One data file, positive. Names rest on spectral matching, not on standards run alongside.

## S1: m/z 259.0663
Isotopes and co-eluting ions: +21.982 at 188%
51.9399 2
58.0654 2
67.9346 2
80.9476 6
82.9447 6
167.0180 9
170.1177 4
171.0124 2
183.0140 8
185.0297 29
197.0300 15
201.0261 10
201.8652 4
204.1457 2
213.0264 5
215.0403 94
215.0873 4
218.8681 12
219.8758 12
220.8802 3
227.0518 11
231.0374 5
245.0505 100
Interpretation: Unassigned. RT 1006 s. Collision energy 32.

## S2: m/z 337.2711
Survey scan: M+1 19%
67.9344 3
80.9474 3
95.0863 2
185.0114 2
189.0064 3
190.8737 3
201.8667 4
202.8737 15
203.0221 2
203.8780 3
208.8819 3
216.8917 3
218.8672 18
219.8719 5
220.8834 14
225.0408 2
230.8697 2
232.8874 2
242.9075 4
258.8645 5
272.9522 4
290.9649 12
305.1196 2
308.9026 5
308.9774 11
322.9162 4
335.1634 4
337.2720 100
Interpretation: No confident match or formula. RT 1010 s. Collision energy 32.

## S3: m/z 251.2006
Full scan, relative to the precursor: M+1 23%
67.0544 74 C5H7+
79.0543 13 C6H7+
81.0700 100 C6H9+
85.0647 11 C5H9O+
93.0702 27 C7H9+
95.0856 76 C7H11+
98.9845 30
107.0857 23 C8H11+
109.1014 48 C8H13+
121.1011 38 C9H13+
123.1171 43 C9H15+
131.0861 13 C10H11+
133.1012 10 C10H13+
135.1172 42 C10H15+
137.1322 21 C10H17+
145.1024 13
149.0967 18 C10H13O+
149.1321 19 C11H17+
159.1167 13
161.0105 17
163.1124 23 C11H15O+ (loss of C5H12O)
173.0115 25
177.1277 13 C12H17O+ (loss of C4H10O)
181.1219 20 C11H17O2+ (loss of C5H10)
191.1802 10 C14H23+ (loss of C2H4O2)
195.1381 18 C12H19O2+ (loss of C4H8)
215.1790 21 C16H23+ (loss of 2 H2O)
233.1894 18 C16H25O+ (loss of H2O)
Interpretation: C16H26O2, [M+H]+: Sclareolide or an isomer (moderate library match). CC1(C)CCCC2(C)C1CCC1(C)OC(=O)CC12. RT 1010 s. Collision energy 32.

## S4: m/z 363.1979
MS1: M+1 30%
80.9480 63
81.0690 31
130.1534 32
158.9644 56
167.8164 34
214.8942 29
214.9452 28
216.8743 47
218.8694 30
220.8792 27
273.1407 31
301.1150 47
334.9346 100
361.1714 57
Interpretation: No annotation. RT 1011 s. Collision energy 32.

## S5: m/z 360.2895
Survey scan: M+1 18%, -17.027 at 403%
67.0543 67 C5H7+
79.0542 48 C6H7+
80.9475 27
81.0698 75 C6H9+
91.0544 93 C7H7+
93.0699 100 C7H9+
95.0854 52 C7H11+
105.0702 77 C8H9+
107.0852 72 C8H11+
109.1011 37 C8H13+
117.0700 39 C9H9+
119.0852 89 C9H11+
121.1013 67 C9H13+
131.0852 97 C10H11+
133.1018 80 C10H13+
135.0803 42 C9H11O+
135.1172 33 C10H15+
141.0702 27 C11H9+
145.1012 65 C11H13+
147.1163 61 C11H15+
157.1005 31 C12H13+
159.1167 52 C12H15+
161.1313 41
171.1175 26 C13H15+
173.1322 37 C13H17+
297.1211 56
298.3138 30
329.1516 41
Interpretation: The ion is C23H38NO2+. RT 1012 s. Collision energy 32.

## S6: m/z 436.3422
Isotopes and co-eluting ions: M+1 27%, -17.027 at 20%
57.0702 76 C4H9+
71.0857 100 C5H11+
72.0898 7
80.9479 6
81.0706 9 C6H9+
105.0336 67 C7H5O+
106.0362 8
145.0184 6
149.0232 50 C8H5O3+
167.0340 12 C8H7O4+
168.9735 5
169.0097 5
195.9902 7
196.9746 15
197.9743 8
198.9704 9
263.0591 7
265.0515 9
291.0891 7
292.2362 6
319.0126 12
320.0109 11
321.0090 11
328.9749 7
344.9890 11
346.9857 12
400.3313 7
418.3484 12
Interpretation: The ion is C26H46NO4+. Likely class: Benzene and substituted derivatives. RT 1012 s. Collision energy 32.
Ranked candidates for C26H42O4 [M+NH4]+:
  bis(7-methyloctyl) benzene-1,4-dicarboxylate, CC(C)CCCCCCOC(=O)c1ccc(C(=O)OCCCCCCC(C)C)cc1: 0.06
  Bis(3,5,5-trimethylhexyl) phthalate, CC(CCOC(=O)c1ccccc1C(=O)OCCC(C)CC(C)(C)C)CC(C)(C)C: 0.04
  not listed: 0.90

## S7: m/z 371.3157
55.0545 4 C4H7+
57.0702 12 C4H9+
71.0856 20 C5H11+
80.9478 2
83.0495 5 C5H7O+
101.0598 42 C5H9O2+
111.0441 61 C6H7O2+
129.0548 100 C6H9O3+
143.0703 9
147.0653 48 C6H11O4+
202.8727 6
218.8683 4
220.8850 3
241.1804 2 C14H25O3+
304.9409 9
310.9329 5
312.2986 8
322.9510 10
Interpretation: Level 3: C22H42O4 | [M+H]+ | Di(2-ethylhexyl) adipate or isomer | CCCCC(CC)COC(=O)CCCCC(=O)OCC(CC)CCCC. RT 1014 s. Collision energy 32.

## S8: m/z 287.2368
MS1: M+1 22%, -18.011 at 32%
57.0702 6 C4H9+
71.0856 8 C5H11+
85.1012 5 C6H13+
88.0761 4
105.0700 20 C8H9+
106.0860 7
117.0703 8 C9H9+
119.0859 5 C9H11+
129.0703 5 C10H9+
131.0858 16 C10H11+
133.1012 6 C10H13+
143.0859 4 C11H11+
145.1012 7 C11H13+
147.1171 4 C11H15+
157.1013 9 C12H13+
161.0964 7 C11H13O+
171.1169 11 C13H15+
175.1123 5 C12H15O+
185.1326 7 C14H17+
199.1473 5 C15H19+ (loss of C5H12O)
202.8712 4
203.1801 7 C15H23+ (loss of C5H8O)
213.1644 5 C16H21+ (loss of C4H10O)
218.8674 5
220.8845 8
243.2102 8 C18H27+ (loss of C2H4O)
269.2260 30 C20H29+ (loss of H2O)
287.2375 100 precursor
Interpretation: The ion is C20H31O+. RT 1015 s. Collision energy 32.

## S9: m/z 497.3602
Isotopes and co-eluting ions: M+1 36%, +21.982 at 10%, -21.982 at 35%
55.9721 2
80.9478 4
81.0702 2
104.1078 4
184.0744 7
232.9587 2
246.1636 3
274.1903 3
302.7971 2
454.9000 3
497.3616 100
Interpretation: No annotation. RT 1015 s. Collision energy 32.

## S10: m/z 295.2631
55.0545 18 C4H7+
57.0701 20 C4H9+
67.0544 18 C5H7+
69.0702 45 C5H9+
81.0701 44 C6H9+
83.0856 47 C6H11+
90.9768 21
93.0706 18 C7H9+
95.0856 51 C7H11+
97.1012 48 C7H13+
107.0861 20 C8H11+
109.1014 38 C8H13+
111.1169 23 C8H15+
119.0859 22 C9H11+
121.1012 30 C9H13+
123.1170 22 C9H15+
133.1010 29 C10H13+
135.1171 25 C10H15+
147.1168 28 C11H15+
149.1327 28 C11H17+
161.1323 24 C12H17+
163.1476 23 C12H19+
175.1479 21
189.1632 17
221.2264 18 C16H29+ (loss of C3H6O2)
245.2268 97 C18H29+ (loss of CH6O2)
253.0955 31
263.2368 100 C18H31O+ (loss of CH4O)
Interpretation: The ion is C19H35O2+. Likely class: Fatty Acyls. RT 1017 s. Collision energy 32.

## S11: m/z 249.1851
69.0700 1 C5H9+
81.0697 2 C6H9+
95.0856 4 C7H11+
99.0801 1 C6H11O+
109.1022 1 C8H13+
115.0756 1 C6H11O2+
123.1174 1 C9H15+
146.9736 1
147.9910 2
161.0948 1
163.0411 1
189.1626 1
233.1538 8 C15H21O2+ (loss of CH4)
249.1861 100 precursor
Interpretation: The ion is C16H25O2+. RT 1019 s. Collision energy 32.

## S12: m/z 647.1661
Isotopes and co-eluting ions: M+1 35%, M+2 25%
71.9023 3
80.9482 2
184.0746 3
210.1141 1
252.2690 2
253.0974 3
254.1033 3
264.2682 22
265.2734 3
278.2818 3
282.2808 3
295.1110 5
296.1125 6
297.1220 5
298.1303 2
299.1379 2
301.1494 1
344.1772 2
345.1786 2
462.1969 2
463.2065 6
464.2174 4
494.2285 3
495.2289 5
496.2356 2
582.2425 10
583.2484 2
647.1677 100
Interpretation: No confident match or formula. RT 1020 s. Collision energy 32.

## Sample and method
Organism: Homo sapiens
Instrument: Thermo Q Exactive HF-X Orbitrap
Run type: standard
Material: NIST SRM 1950 blood plasma
Run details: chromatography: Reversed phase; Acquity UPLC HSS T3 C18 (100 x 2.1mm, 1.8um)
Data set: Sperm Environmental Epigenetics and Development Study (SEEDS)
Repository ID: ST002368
